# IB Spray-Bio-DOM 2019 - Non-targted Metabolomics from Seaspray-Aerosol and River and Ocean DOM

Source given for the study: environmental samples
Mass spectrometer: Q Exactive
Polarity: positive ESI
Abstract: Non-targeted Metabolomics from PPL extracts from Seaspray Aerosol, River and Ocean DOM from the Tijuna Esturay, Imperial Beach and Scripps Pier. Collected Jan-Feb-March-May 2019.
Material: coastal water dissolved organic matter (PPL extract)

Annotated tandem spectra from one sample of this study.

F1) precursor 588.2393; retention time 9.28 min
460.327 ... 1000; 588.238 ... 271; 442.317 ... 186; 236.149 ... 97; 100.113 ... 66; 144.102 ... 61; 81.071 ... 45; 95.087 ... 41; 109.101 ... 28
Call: No annotation.

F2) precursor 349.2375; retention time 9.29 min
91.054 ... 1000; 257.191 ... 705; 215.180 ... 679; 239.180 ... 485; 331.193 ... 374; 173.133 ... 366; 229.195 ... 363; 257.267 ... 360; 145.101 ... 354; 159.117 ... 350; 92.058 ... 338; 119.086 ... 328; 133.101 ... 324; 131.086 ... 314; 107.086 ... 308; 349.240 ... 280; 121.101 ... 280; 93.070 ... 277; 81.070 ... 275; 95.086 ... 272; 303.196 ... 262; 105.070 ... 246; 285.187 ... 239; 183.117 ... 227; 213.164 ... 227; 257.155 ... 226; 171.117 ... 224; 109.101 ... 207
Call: Composition C21H33O4+; not identified further. (p = 1.00).
Annotated peaks: 81.070 = C6H9+; 91.054 = C7H7+; 93.070 = C7H9+; 95.086 = C7H11+; 105.070 = C8H9+; 107.086 = C8H11+; 109.101 = C8H13+; 119.086 = C9H11+; 121.101 = C9H13+; 131.086 = C10H11+; 133.101 = C10H13+; 145.101 = C11H13+; 159.117 = C12H15+; 171.117 = C13H15+; 173.133 = C13H17+; 183.117 = C14H15+; 213.164 = C16H21+; 215.180 = C16H23+; 229.195 = C17H25+; 239.180 = C18H23+; 303.196 = C19H27O3+ (loss of C2H6O); 349.240 = precursor

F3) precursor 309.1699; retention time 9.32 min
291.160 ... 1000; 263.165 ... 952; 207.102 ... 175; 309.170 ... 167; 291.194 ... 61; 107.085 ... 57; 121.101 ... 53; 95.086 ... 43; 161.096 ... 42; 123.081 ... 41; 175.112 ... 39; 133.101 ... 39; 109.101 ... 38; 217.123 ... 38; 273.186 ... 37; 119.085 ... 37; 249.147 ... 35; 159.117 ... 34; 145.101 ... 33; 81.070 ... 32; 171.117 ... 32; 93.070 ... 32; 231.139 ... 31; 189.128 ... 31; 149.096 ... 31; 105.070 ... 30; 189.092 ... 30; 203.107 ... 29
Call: Ion C17H25O5+, likely [M+H]+ of C17H24O5; structure open. (p = 0.91).
Annotated peaks: 95.086 = C7H11+; 107.085 = C8H11+; 121.101 = C9H13+; 123.081 = C8H11O+; 161.096 = C11H13O+; 207.102 = C12H15O3+; 263.165 = C16H23O3+ (loss of CH2O2); 291.160 = C17H23O4+ (loss of H2O); 309.170 = precursor

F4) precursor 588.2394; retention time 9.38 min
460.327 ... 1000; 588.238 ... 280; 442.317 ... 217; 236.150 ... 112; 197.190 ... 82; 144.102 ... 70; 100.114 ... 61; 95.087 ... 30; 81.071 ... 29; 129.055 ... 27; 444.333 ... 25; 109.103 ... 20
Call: Not annotated.

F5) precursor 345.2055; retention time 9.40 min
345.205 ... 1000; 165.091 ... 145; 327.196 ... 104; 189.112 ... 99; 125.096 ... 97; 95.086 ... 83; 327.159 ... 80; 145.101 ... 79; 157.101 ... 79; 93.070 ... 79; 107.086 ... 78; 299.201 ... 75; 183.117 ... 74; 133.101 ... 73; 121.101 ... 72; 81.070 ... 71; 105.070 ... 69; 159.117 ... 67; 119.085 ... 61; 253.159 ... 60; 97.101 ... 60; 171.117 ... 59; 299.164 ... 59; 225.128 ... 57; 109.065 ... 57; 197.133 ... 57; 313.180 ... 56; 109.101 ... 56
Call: Best ion formula, uncertain: C21H29O4+. (p = 0.52).
Annotated peaks: 81.070 = C6H9+; 93.070 = C7H9+; 95.086 = C7H11+; 97.101 = C7H13+; 105.070 = C8H9+; 107.086 = C8H11+; 109.065 = C7H9O+; 109.101 = C8H13+; 119.085 = C9H11+; 121.101 = C9H13+; 125.096 = C8H13O+; 133.101 = C10H13+; 145.101 = C11H13+; 157.101 = C12H13+; 159.117 = C12H15+; 165.091 = C10H13O2+; 171.117 = C13H15+; 183.117 = C14H15+; 189.112 = C9H17O4+; 197.133 = C15H17+; 225.128 = C16H17O+; 253.159 = C18H21O+ (loss of C3H8O3); 299.164 = C19H23O3+ (loss of C2H6O); 299.201 = C20H27O2+ (loss of CH2O2); 313.180 = C20H25O3+ (loss of CH4O); 327.196 = C21H27O3+ (loss of H2O); 345.205 = precursor

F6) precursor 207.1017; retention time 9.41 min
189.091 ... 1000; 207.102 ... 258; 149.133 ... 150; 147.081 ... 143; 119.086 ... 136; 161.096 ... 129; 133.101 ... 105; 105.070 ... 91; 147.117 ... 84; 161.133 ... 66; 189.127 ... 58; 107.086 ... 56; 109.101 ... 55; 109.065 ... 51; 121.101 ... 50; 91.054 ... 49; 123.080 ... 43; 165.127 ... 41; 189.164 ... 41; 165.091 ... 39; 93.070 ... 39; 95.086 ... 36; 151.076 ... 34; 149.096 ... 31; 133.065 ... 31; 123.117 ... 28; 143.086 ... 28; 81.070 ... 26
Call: Composition C12H15O3+; not identified further. (p = 0.99).
Annotated peaks: 91.054 = C7H7+; 105.070 = C8H9+; 107.086 = C8H11+; 109.065 = C7H9O+ (loss of C5H6O2); 109.101 = C8H13+ (loss of C4H2O3); 119.086 = C9H11+ (loss of C3H4O3); 121.101 = C9H13+ (loss of C3H2O3); 123.080 = C8H11O+ (loss of C4H4O2); 133.101 = C10H13+ (loss of C2H2O3); 147.081 = C10H11O+ (loss of C2H4O2); 161.096 = C11H13O+ (loss of CH2O2); 189.091 = C12H13O2+ (loss of H2O); 207.102 = precursor

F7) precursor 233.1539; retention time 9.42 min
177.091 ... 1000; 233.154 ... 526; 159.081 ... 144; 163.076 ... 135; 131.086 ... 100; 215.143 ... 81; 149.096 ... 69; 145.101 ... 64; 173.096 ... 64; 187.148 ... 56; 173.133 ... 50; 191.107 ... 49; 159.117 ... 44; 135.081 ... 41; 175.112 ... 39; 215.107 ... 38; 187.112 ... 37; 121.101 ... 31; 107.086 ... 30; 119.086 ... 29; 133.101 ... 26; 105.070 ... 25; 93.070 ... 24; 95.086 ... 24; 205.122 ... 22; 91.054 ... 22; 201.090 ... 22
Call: Composition C15H21O2+; not identified further. (p = 1.00).
Annotated peaks: 131.086 = C10H11+; 135.081 = C9H11O+ (loss of C6H10O); 145.101 = C11H13+ (loss of C4H8O2); 149.096 = C10H13O+ (loss of C5H8O); 159.081 = C11H11O+ (loss of C4H10O); 159.117 = C12H15+ (loss of C3H6O2); 163.076 = C10H11O2+ (loss of C5H10); 173.096 = C12H13O+ (loss of C3H8O); 173.133 = C13H17+ (loss of C2H4O2); 177.091 = C11H13O2+ (loss of C4H8); 187.148 = C14H19+ (loss of CH2O2); 191.107 = C12H15O2+ (loss of C3H6); 215.143 = C15H19O+ (loss of H2O); 233.154 = precursor

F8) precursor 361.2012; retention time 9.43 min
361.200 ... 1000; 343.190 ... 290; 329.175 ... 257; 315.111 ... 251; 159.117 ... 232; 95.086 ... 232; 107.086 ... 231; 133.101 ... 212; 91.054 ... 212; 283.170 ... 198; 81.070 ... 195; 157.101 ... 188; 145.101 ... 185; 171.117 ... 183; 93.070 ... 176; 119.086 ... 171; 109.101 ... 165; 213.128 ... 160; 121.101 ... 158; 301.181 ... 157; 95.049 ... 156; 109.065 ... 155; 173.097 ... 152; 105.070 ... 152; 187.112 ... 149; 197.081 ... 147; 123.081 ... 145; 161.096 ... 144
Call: Composition C21H29O5+; not identified further. (p = 0.99).
Annotated peaks: 81.070 = C6H9+; 91.054 = C7H7+; 93.070 = C7H9+; 95.049 = C6H7O+; 95.086 = C7H11+; 105.070 = C8H9+; 107.086 = C8H11+; 109.065 = C7H9O+; 109.101 = C8H13+; 119.086 = C9H11+; 121.101 = C9H13+; 123.081 = C8H11O+; 133.101 = C10H13+; 145.101 = C11H13+; 157.101 = C12H13+; 159.117 = C12H15+; 161.096 = C11H13O+; 171.117 = C13H15+; 173.097 = C12H13O+; 187.112 = C13H15O+; 197.081 = C10H13O4+; 213.128 = C15H17O+; 283.170 = C19H23O2+ (loss of C2H6O3); 301.181 = C19H25O3+ (loss of C2H4O2); 329.175 = C20H25O4+ (loss of CH4O); 343.190 = C21H27O4+ (loss of H2O); 361.200 = precursor

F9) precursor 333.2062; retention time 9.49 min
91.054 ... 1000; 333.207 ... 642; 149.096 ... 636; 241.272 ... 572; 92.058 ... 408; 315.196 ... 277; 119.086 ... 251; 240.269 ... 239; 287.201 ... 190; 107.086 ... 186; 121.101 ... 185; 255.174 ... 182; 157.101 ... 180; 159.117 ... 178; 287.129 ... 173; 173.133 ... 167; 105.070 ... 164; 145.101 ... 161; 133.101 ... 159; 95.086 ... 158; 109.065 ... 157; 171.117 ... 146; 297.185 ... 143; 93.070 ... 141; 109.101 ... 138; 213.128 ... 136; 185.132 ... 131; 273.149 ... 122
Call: Composition C20H29O4+; not identified further. (p = 1.00).
Annotated peaks: 91.054 = C7H7+; 93.070 = C7H9+; 95.086 = C7H11+; 105.070 = C8H9+; 107.086 = C8H11+; 109.065 = C7H9O+; 109.101 = C8H13+; 119.086 = C9H11+; 121.101 = C9H13+; 133.101 = C10H13+; 145.101 = C11H13+; 149.096 = C10H13O+; 157.101 = C12H13+; 159.117 = C12H15+; 171.117 = C13H15+; 173.133 = C13H17+; 185.132 = C14H17+; 213.128 = C15H17O+; 255.174 = C18H23O+ (loss of C2H6O3); 273.149 = C17H21O3+ (loss of C3H8O); 287.201 = C19H27O2+ (loss of CH2O2); 297.185 = C20H25O2+ (loss of 2 H2O); 315.196 = C20H27O3+ (loss of H2O); 333.207 = precursor

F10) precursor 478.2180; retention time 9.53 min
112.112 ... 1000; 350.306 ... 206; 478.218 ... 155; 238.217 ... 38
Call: No confident match or formula.

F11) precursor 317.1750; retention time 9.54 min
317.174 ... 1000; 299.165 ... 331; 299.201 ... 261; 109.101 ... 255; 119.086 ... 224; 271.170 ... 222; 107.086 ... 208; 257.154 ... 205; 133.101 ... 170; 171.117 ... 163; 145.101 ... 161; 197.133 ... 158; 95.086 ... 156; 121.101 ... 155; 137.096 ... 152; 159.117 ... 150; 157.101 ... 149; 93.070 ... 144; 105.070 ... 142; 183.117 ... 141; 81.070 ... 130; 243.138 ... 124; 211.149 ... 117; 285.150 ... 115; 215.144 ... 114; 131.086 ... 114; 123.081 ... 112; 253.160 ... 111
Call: Composition C19H25O4+; not identified further. (p = 1.00).
Annotated peaks: 81.070 = C6H9+; 93.070 = C7H9+; 95.086 = C7H11+; 105.070 = C8H9+; 107.086 = C8H11+; 109.101 = C8H13+; 119.086 = C9H11+; 121.101 = C9H13+; 123.081 = C8H11O+; 131.086 = C10H11+; 133.101 = C10H13+; 137.096 = C9H13O+; 145.101 = C11H13+; 157.101 = C12H13+; 159.117 = C12H15+; 171.117 = C13H15+; 183.117 = C14H15+; 197.133 = C15H17+; 211.149 = C16H19+; 215.144 = C15H19O+; 243.138 = C16H19O2+ (loss of C3H6O2); 253.160 = C18H21O+ (loss of CH2O2 + H2O); 257.154 = C17H21O2+ (loss of C2H4O2); 271.170 = C18H23O2+ (loss of CH2O2); 299.165 = C19H23O3+ (loss of H2O); 317.174 = precursor

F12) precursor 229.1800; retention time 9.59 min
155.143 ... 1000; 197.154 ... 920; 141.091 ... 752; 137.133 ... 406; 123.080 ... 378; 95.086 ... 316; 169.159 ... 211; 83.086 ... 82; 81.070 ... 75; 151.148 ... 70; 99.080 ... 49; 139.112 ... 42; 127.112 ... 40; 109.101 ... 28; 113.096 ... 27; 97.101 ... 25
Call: Ion C13H25O3+, likely [M+H]+ of C13H24O3; structure open. (p = 0.99).
Annotated peaks: 81.070 = C6H9+; 83.086 = C6H11+; 95.086 = C7H11+; 99.080 = C6H11O+; 123.080 = C8H11O+; 137.133 = C10H17+ (loss of C3H8O3); 139.112 = C9H15O+ (loss of C4H10O2); 141.091 = C8H13O2+ (loss of C5H12O); 151.148 = C11H19+ (loss of C2H6O3); 155.143 = C10H19O+ (loss of C3H6O2); 169.159 = C11H21O+ (loss of C2H4O2); 197.154 = C12H21O2+ (loss of CH4O)

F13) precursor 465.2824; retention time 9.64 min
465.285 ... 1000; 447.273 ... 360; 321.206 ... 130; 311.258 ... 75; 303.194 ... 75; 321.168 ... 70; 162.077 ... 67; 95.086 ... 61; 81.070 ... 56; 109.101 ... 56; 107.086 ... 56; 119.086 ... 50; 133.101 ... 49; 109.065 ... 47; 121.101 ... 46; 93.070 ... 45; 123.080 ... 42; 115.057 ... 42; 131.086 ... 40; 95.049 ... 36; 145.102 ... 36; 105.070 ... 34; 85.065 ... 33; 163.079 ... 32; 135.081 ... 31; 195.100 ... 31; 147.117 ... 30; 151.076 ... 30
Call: Ion C24H42NaO7+, likely [M+Na]+ of C24H42O7; structure open. (p = 0.94).
Annotated peaks: 81.070 = C6H9+; 85.065 = C5H9O+; 93.070 = C7H9+; 95.049 = C6H7O+; 95.086 = C7H11+; 105.070 = C8H9+; 107.086 = C8H11+; 109.065 = C7H9O+; 109.101 = C8H13+; 119.086 = C9H11+; 121.101 = C9H13+; 123.080 = C8H11O+; 131.086 = C10H11+; 133.101 = C10H13+; 135.081 = C9H11O+; 145.102 = C11H13+; 147.117 = C11H15+; 151.076 = C9H11O2+; 303.194 = C17H28NaO3+; 311.258 = C19H35O3+; 321.168 = C16H26NaO5+; 321.206 = C19H29O4+; 447.273 = C24H40NaO6+ (loss of H2O); 465.285 = precursor

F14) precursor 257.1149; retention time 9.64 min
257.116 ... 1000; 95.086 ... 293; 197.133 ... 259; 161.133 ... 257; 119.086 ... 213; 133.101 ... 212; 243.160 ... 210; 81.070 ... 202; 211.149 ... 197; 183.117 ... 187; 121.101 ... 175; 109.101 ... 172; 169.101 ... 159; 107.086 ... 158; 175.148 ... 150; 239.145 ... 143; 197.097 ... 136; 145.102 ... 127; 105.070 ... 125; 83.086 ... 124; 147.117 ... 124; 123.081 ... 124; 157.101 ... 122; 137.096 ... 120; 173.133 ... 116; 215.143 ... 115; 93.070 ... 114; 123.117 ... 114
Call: Composition C14H18NaO3+; not identified further. Another ion of the same compound would help confirm this. (p = 0.98).
Annotated peaks: 81.070 = C6H9+; 83.086 = C6H11+; 93.070 = C7H9+; 95.086 = C7H11+; 105.070 = C8H9+; 107.086 = C8H11+; 109.101 = C8H13+; 119.086 = C9H11+; 121.101 = C9H13+; 123.081 = C8H11O+; 123.117 = C9H15+; 133.101 = C10H13+; 137.096 = C9H13O+; 145.102 = C11H13+; 147.117 = C11H15+; 157.101 = C12H13+; 161.133 = C12H17+ (loss of C2HNaO3); 169.101 = C13H13+ (loss of CH5NaO3); 173.133 = C13H17+ (loss of CHNaO3); 183.117 = C14H15+ (loss of H3NaO3); 197.097 = C14H13O+ (loss of H5NaO2); 257.116 = precursor

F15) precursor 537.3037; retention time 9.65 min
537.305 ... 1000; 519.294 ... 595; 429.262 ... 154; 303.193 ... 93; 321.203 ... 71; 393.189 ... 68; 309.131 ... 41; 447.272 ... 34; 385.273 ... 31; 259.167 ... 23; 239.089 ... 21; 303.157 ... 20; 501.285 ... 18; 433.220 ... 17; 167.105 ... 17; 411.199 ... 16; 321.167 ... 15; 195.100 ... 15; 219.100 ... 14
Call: Ion C27H46NaO9+, likely [M+Na]+ of C27H46O9; structure open. (p = 0.99).
Annotated peaks: 303.193 = C17H28NaO3+; 309.131 = C14H22NaO6+; 321.203 = C17H30NaO4+; 393.189 = C19H30NaO7+; 429.262 = C24H38NaO5+; 447.272 = C24H40NaO6+ (loss of C3H6O3); 519.294 = C27H44NaO8+ (loss of H2O); 537.305 = precursor

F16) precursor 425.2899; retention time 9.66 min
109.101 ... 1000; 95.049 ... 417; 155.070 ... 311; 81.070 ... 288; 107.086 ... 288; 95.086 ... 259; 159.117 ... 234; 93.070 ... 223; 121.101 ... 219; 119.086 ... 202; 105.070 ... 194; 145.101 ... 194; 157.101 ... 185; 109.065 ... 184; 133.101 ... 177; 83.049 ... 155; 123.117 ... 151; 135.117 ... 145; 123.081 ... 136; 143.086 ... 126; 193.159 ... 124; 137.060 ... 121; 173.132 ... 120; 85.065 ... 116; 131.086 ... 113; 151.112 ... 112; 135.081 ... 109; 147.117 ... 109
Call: Ion C24H41O6+, likely [M+H]+ of C24H40O6; structure open. (p = 0.91).
Annotated peaks: 81.070 = C6H9+; 83.049 = C5H7O+; 85.065 = C5H9O+; 93.070 = C7H9+; 95.049 = C6H7O+; 95.086 = C7H11+; 105.070 = C8H9+; 107.086 = C8H11+; 109.065 = C7H9O+; 109.101 = C8H13+; 119.086 = C9H11+; 121.101 = C9H13+; 123.081 = C8H11O+; 123.117 = C9H15+; 131.086 = C10H11+; 133.101 = C10H13+; 135.081 = C9H11O+; 135.117 = C10H15+; 137.060 = C8H9O2+; 143.086 = C11H11+; 145.101 = C11H13+; 147.117 = C11H15+; 151.112 = C10H15O+; 155.070 = C8H11O3+; 157.101 = C12H13+; 159.117 = C12H15+; 173.132 = C13H17+; 193.159 = C13H21O+

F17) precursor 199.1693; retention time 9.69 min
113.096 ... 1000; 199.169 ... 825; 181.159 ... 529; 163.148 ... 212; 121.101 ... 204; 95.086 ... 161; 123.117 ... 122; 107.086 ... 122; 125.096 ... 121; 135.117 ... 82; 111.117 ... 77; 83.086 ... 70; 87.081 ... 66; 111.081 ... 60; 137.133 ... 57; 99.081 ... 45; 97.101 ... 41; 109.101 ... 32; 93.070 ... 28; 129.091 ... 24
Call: Composition C12H23O2+; not identified further. (p = 1.00).
Annotated peaks: 83.086 = C6H11+; 87.081 = C5H11O+; 95.086 = C7H11+; 97.101 = C7H13+; 99.081 = C6H11O+; 107.086 = C8H11+ (loss of C4H12O2); 111.081 = C7H11O+ (loss of C5H12O); 111.117 = C8H15+ (loss of C4H8O2); 113.096 = C7H13O+ (loss of C5H10O); 121.101 = C9H13+ (loss of C3H10O2); 123.117 = C9H15+ (loss of C3H8O2); 125.096 = C8H13O+ (loss of C4H10O); 135.117 = C10H15+ (loss of C2H8O2); 137.133 = C10H17+ (loss of C2H6O2); 163.148 = C12H19+ (loss of 2 H2O); 181.159 = C12H21O+ (loss of H2O); 199.169 = precursor

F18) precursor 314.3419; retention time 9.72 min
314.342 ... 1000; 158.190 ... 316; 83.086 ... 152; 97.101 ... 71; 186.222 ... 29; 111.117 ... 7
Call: Composition C20H44NO+; not identified further. (p = 0.99).
Annotated peaks: 83.086 = C6H11+; 97.101 = C7H13+; 158.190 = C10H24N+; 186.222 = C12H28N+; 314.342 = precursor

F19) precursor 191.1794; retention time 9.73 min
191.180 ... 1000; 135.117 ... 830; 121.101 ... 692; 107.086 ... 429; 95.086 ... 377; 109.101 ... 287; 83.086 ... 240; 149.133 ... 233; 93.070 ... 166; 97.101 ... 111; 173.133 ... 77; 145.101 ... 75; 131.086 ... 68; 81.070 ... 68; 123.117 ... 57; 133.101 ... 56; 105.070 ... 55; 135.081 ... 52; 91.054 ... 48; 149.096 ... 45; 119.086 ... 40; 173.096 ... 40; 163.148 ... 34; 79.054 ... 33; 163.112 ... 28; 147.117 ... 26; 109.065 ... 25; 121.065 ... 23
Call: Composition C14H23+; not identified further. (p = 1.00).
Annotated peaks: 81.070 = C6H9+; 83.086 = C6H11+; 91.054 = C7H7+; 93.070 = C7H9+ (loss of C7H14); 95.086 = C7H11+ (loss of C7H12); 97.101 = C7H13+ (loss of C7H10); 105.070 = C8H9+ (loss of C6H14); 107.086 = C8H11+ (loss of C6H12); 109.101 = C8H13+ (loss of C6H10); 119.086 = C9H11+ (loss of C5H12); 121.101 = C9H13+ (loss of C5H10); 123.117 = C9H15+ (loss of C5H8); 133.101 = C10H13+ (loss of C4H10); 135.117 = C10H15+ (loss of C4H8); 149.133 = C11H17+ (loss of C3H6); 163.148 = C12H19+ (loss of C2H4); 191.180 = precursor

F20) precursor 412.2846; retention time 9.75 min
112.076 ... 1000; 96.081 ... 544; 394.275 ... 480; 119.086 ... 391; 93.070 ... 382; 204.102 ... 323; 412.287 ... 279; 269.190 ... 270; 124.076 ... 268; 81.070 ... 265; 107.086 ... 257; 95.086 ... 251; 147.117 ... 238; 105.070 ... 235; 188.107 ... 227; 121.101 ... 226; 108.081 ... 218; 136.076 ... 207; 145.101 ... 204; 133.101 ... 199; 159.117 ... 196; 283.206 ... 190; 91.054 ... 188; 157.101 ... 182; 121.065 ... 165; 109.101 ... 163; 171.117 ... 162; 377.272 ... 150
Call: Composition C26H38NO3+; not identified further. (p = 0.99).
Annotated peaks: 81.070 = C6H9+; 91.054 = C7H7+; 93.070 = C7H9+; 95.086 = C7H11+; 96.081 = C6H10N+; 105.070 = C8H9+; 107.086 = C8H11+; 108.081 = C7H10N+; 109.101 = C8H13+; 112.076 = C6H10NO+; 119.086 = C9H11+; 121.065 = C8H9O+; 121.101 = C9H13+; 124.076 = C7H10NO+; 133.101 = C10H13+; 136.076 = C8H10NO+; 145.101 = C11H13+; 147.117 = C11H15+; 157.101 = C12H13+; 159.117 = C12H15+; 171.117 = C13H15+; 188.107 = C12H14NO+; 204.102 = C12H14NO2+; 269.190 = C19H25O+; 283.206 = C20H27O+; 377.272 = C26H35NO+•; 394.275 = C26H36NO2+ (loss of H2O); 412.287 = precursor

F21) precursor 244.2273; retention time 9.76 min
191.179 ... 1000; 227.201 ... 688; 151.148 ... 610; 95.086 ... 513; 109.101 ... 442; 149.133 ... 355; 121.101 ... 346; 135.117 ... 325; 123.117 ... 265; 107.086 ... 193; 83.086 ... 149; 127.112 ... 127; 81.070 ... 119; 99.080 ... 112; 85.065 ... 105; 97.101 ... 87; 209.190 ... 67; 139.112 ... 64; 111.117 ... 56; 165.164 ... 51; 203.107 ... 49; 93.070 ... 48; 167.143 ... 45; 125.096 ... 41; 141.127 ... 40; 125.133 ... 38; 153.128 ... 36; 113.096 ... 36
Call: Composition C14H30NO2+; not identified further. (p = 1.00).
Annotated peaks: 81.070 = C6H9+; 83.086 = C6H11+; 85.065 = C5H9O+; 93.070 = C7H9+; 95.086 = C7H11+; 97.101 = C7H13+; 99.080 = C6H11O+; 107.086 = C8H11+; 109.101 = C8H13+; 111.117 = C8H15+; 121.101 = C9H13+; 123.117 = C9H15+; 125.096 = C8H13O+; 127.112 = C8H15O+; 141.127 = C9H17O+; 149.133 = C11H17+ (loss of C3H13NO2); 151.148 = C11H19+ (loss of C3H11NO2); 165.164 = C12H21+ (loss of C2H9NO2); 167.143 = C11H19O+ (loss of C3H11NO); 191.179 = C14H23+ (loss of 2 H2O + NH3); 209.190 = C14H25O+ (loss of H2O + NH3); 227.201 = C14H27O2+ (loss of NH3)

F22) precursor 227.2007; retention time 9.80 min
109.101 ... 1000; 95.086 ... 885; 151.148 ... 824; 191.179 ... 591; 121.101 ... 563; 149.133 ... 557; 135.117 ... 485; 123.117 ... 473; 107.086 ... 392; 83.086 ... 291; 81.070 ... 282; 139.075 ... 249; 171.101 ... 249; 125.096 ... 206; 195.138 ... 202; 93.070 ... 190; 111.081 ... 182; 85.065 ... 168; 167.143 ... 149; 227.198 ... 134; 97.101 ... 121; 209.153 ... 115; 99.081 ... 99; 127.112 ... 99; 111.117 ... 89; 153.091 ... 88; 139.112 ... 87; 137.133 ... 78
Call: Composition C14H27O2+; not identified further. (p = 1.00).
Annotated peaks: 81.070 = C6H9+; 83.086 = C6H11+; 85.065 = C5H9O+; 93.070 = C7H9+; 95.086 = C7H11+; 97.101 = C7H13+; 99.081 = C6H11O+; 107.086 = C8H11+; 109.101 = C8H13+; 111.081 = C7H11O+; 111.117 = C8H15+; 121.101 = C9H13+; 123.117 = C9H15+; 125.096 = C8H13O+; 127.112 = C8H15O+; 137.133 = C10H17+ (loss of C4H10O2); 139.112 = C9H15O+ (loss of C5H12O); 149.133 = C11H17+ (loss of C3H10O2); 151.148 = C11H19+ (loss of C3H8O2); 167.143 = C11H19O+ (loss of C3H8O); 191.179 = C14H23+ (loss of 2 H2O)
